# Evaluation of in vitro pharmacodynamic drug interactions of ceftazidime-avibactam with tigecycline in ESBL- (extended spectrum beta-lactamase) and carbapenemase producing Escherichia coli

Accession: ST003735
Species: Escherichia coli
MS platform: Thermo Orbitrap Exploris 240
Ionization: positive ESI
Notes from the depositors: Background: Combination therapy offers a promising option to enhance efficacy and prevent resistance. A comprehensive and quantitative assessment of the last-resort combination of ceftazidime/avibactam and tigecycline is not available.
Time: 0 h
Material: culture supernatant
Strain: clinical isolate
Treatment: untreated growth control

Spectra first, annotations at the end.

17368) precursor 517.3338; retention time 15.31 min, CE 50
strong (>30%): 84.0807 [C5H10N+] 129.1020 [C6H13N2O+]
medium (5-30%): 70.0652 [C4H8N+] 86.0965 [C5H12N+] 130.0866 [C6H12NO2+] 258.1452 [C11H20N3O4+]
weak (<5%): 69.0510 81.0970 84.0445 98.9530 101.1078 [C5H13N2+] 182.2325 220.9266 230.1735 232.0705 276.1534 332.2690
17369) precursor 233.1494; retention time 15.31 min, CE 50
strong (>30%): 74.0598 [C3H8NO+] 86.0962 [C5H12N+]
medium (5-30%): 56.0496 [C3H6N+] 69.0696 [C5H9+] 74.0548
17375) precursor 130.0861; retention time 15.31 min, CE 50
strong (>30%): 84.0806 [C5H10N+]
medium (5-30%): 84.0443 [C4H6NO+] 130.0861 [C6H12NO2+ (precursor)]
weak (<5%): 56.0494 85.0840
17385) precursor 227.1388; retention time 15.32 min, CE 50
strong (>30%): 58.0652 [C3H8N+] 68.0494 [C4H6N+] 70.0650 [C4H8N+] 82.0651 [C5H8N+] 86.0959 [C5H12N+] 96.0446 [C5H6NO+] 153.1388 [C9H17N2+] 181.1335 [C10H17N2O+] 222.0195
17386) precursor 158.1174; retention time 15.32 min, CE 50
strong (>30%): 112.1120 [C7H14N+] 158.1176 [C8H16NO2+ (precursor)]
medium (5-30%): 56.0495 [C3H6N+] 84.0436 [C4H6NO+] 86.0964 [C5H12N+] 112.0762 [C6H10NO+]

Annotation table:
17368 (517.3338): Ion C23H45N6O7+, likely [M+H]+ of C23H44N6O7; structure open.
17369 (233.1494): Ion C10H21N2O4+, likely [M+H]+ of C10H20N2O4; structure open.
17375 (130.0861): The ion is C6H12NO2+. Likely class: Carboxylic acids and derivatives. May be an in-source fragment.
17385 (227.1388): Ion C11H19N2O3+, likely [M+H]+ of C11H18N2O3; structure open. Likely class: Carboxylic acids and derivatives.
Structure candidates for C11H18N2O3 [M+H]+, most likely first: 0.12 cyclo(L-Leu-L-4-Hyp), CC(C)CC1NC(=O)C2CC(O)CN2C1=O | 0.10 CC(C)CC1NC(=O)C2C(O)CCN2C1=O | 0.07 CCC(C)C1NC(=O)C2C(O)CCN2C1=O | 0.04 CCC(C)C1NC(=O)C2CCC(O)N2C1=O | 0.04 Staphyloamide A, CCC(C)C1NC(=O)C2(O)CCCN2C1=O | 0.63 none of these
17386 (158.1174): Ion C8H16NO2+, likely [M+H]+ of C8H15NO2; structure open.
